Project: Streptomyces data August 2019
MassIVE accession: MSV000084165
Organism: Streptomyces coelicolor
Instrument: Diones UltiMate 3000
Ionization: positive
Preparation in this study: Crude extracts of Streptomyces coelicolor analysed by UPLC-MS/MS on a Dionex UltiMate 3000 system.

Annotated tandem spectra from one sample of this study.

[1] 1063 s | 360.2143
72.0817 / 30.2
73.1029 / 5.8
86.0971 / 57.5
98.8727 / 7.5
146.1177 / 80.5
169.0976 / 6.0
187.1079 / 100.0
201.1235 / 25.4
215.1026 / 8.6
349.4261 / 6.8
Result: C16H30N3O6+; most likely C16H29N3O6 as [M+H]+. No structure assigned. Likely class: Polypeptides. Estimated probability 1.00.
Fragment ions: 72.0817 C4H10N+ | 86.0971 C5H12N+ | 146.1177 C7H16NO2+ | 169.0976 C8H13N2O2+ | 187.1079 C8H15N2O3+

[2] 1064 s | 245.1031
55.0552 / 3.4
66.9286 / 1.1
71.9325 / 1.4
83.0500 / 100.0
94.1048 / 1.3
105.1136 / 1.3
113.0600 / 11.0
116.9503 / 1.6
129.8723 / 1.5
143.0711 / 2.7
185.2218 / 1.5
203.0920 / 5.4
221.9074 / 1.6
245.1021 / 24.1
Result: The ion is C11H17O6+. Estimated probability 0.99.
Fragment ions: 83.0500 C5H7O+ | 113.0600 C6H9O2+ | 203.0920 C9H15O5+ | 245.1021 C11H17O6+ precursor

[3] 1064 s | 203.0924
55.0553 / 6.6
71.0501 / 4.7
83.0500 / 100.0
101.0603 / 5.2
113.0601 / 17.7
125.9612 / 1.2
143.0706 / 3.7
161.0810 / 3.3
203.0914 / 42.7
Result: The ion is C9H15O5+. Likely class: Carboxylic acids and derivatives. Estimated probability 1.00.
Fragment ions: 55.0553 C4H7+ | 71.0501 C4H7O+ | 83.0500 C5H7O+ | 101.0603 C5H9O2+ | 113.0601 C6H9O2+ | 203.0914 C9H15O5+ precursor

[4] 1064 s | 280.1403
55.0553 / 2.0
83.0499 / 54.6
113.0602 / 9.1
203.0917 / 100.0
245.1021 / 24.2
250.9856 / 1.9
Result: C11H22NO7+; most likely C11H18O7 as [M+NH4]+. No structure assigned. Likely class: Carboxylic acids and derivatives. Estimated probability 0.99.
Possible structures for C11H18O7 [M+NH4]+ (probability): [2,2-bis(acetyloxymethyl)-3-hydroxypropyl] acetate, CC(=O)OCC(CO)(COC(C)=O)COC(C)=O (in silico): 0.14 | methyl 2,2-bis(acetyloxymethyl)-4-hydroxybutanoate, COC(=O)C(CCO)(COC(C)=O)COC(C)=O: 0.08 | not listed: 0.78
Fragment ions: 83.0499 C5H7O+ | 113.0602 C6H9O2+ | 203.0917 C9H15O5+

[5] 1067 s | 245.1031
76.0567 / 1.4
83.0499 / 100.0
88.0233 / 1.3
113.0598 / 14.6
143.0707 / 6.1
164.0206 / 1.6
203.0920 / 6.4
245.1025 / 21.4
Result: The ion is C11H17O6+. Estimated probability 0.99.
Fragment ions: 83.0499 C5H7O+ | 113.0598 C6H9O2+ | 143.0707 C7H11O3+ | 203.0920 C9H15O5+ | 245.1025 C11H17O6+ precursor

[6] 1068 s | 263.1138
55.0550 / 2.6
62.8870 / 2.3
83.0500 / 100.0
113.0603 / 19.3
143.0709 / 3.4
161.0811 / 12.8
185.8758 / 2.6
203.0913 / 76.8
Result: C11H19O7+; most likely C11H18O7 as [M+H]+. No structure assigned. Likely class: Carboxylic acids and derivatives. Estimated probability 0.99.
Possible structures for C11H18O7 [M+H]+ (probability): [2,2-bis(acetyloxymethyl)-3-hydroxypropyl] acetate, CC(=O)OCC(CO)(COC(C)=O)COC(C)=O (in silico): 0.16 | not listed: 0.84
Fragment ions: 83.0500 C5H7O+ | 113.0603 C6H9O2+ | 161.0811 C7H13O4+

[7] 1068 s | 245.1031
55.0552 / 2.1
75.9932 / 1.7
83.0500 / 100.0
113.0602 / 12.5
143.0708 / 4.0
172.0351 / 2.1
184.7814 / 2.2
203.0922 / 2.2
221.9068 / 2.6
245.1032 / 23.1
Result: The ion is C11H17O6+. Estimated probability 0.99.
Fragment ions: 83.0500 C5H7O+ | 113.0602 C6H9O2+ | 143.0708 C7H11O3+ | 245.1032 C11H17O6+ precursor

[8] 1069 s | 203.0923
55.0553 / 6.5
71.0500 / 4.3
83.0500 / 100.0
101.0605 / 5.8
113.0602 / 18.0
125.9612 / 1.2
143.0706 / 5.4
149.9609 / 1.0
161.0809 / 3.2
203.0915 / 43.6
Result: The ion is C9H15O5+. Likely class: Carboxylic acids and derivatives. Estimated probability 1.00.
Fragment ions: 55.0553 C4H7+ | 71.0500 C4H7O+ | 83.0500 C5H7O+ | 101.0605 C5H9O2+ | 113.0602 C6H9O2+ | 143.0706 C7H11O3+ | 203.0915 C9H15O5+ precursor

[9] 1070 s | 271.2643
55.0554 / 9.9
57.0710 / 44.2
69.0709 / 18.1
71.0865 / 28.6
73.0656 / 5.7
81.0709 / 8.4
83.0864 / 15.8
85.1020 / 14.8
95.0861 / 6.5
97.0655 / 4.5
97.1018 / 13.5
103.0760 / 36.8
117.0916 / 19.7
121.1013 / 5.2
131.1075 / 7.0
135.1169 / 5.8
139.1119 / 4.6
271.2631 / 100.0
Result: C17H35O2+; most likely C17H34O2 as [M+H]+. No structure assigned. Likely class: Fatty Acyls. Estimated probability 0.99.
Possible structures for C17H34O2 [M+H]+ (probability): Methyl hexadecanoate, CCCCCCCCCCCCCCCC(=O)OC: 0.38 | not listed: 0.62
Fragment ions: 55.0554 C4H7+ | 57.0710 C4H9+ | 69.0709 C5H9+ | 71.0865 C5H11+ | 73.0656 C4H9O+ | 81.0709 C6H9+ | 83.0864 C6H11+ | 85.1020 C6H13+ | 95.0861 C7H11+ | 97.0655 C6H9O+ | 97.1018 C7H13+ | 103.0760 C5H11O2+ | 117.0916 C6H13O2+ | 121.1013 C9H13+ | 131.1075 C7H15O2+ | 135.1169 C10H15+ | 139.1119 C9H15O+ | 271.2631 C17H35O2+ precursor

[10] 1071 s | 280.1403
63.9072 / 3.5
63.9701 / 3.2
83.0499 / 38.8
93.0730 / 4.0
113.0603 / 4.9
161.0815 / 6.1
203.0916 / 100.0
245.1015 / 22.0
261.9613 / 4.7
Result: C11H22NO7+; most likely C11H18O7 as [M+NH4]+. No structure assigned. Likely class: Carboxylic acids and derivatives. Estimated probability 0.99.
Possible structures for C11H18O7 [M+NH4]+ (probability): [2,2-bis(acetyloxymethyl)-3-hydroxypropyl] acetate, CC(=O)OCC(CO)(COC(C)=O)COC(C)=O (in silico): 0.14 | methyl 2,2-bis(acetyloxymethyl)-4-hydroxybutanoate, COC(=O)C(CCO)(COC(C)=O)COC(C)=O: 0.08 | not listed: 0.78
Fragment ions: 83.0499 C5H7O+ | 113.0603 C6H9O2+ | 161.0815 C7H13O4+ | 203.0916 C9H15O5+

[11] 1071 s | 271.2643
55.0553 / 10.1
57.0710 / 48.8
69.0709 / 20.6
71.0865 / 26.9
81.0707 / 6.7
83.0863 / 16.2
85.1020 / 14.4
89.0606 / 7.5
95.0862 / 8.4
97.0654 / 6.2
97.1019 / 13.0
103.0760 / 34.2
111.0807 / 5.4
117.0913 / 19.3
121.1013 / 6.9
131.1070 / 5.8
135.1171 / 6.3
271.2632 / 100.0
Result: C17H35O2+; most likely C17H34O2 as [M+H]+. No structure assigned. Likely class: Fatty Acyls. Estimated probability 0.99.
Possible structures for C17H34O2 [M+H]+ (probability): Methyl hexadecanoate, CCCCCCCCCCCCCCCC(=O)OC: 0.38 | not listed: 0.62
Fragment ions: 55.0553 C4H7+ | 57.0710 C4H9+ | 69.0709 C5H9+ | 71.0865 C5H11+ | 81.0707 C6H9+ | 83.0863 C6H11+ | 85.1020 C6H13+ | 95.0862 C7H11+ | 97.0654 C6H9O+ | 97.1019 C7H13+ | 103.0760 C5H11O2+ | 111.0807 C7H11O+ | 117.0913 C6H13O2+ | 121.1013 C9H13+ | 131.1070 C7H15O2+ | 135.1171 C10H15+ | 271.2632 C17H35O2+ precursor

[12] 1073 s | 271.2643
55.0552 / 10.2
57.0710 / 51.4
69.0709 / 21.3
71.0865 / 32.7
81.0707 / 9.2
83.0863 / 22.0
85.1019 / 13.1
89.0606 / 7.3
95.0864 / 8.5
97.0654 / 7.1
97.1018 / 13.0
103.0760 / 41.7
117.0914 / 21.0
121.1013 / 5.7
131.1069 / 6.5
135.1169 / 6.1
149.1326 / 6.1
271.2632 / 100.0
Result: C17H35O2+; most likely C17H34O2 as [M+H]+. No structure assigned. Likely class: Fatty Acyls. Estimated probability 0.99.
Possible structures for C17H34O2 [M+H]+ (probability): Methyl hexadecanoate, CCCCCCCCCCCCCCCC(=O)OC: 0.38 | not listed: 0.62
Fragment ions: 55.0552 C4H7+ | 57.0710 C4H9+ | 69.0709 C5H9+ | 71.0865 C5H11+ | 81.0707 C6H9+ | 83.0863 C6H11+ | 85.1019 C6H13+ | 95.0864 C7H11+ | 97.0654 C6H9O+ | 97.1018 C7H13+ | 103.0760 C5H11O2+ | 117.0914 C6H13O2+ | 121.1013 C9H13+ | 131.1069 C7H15O2+ | 135.1169 C10H15+ | 149.1326 C11H17+ | 271.2632 C17H35O2+ precursor
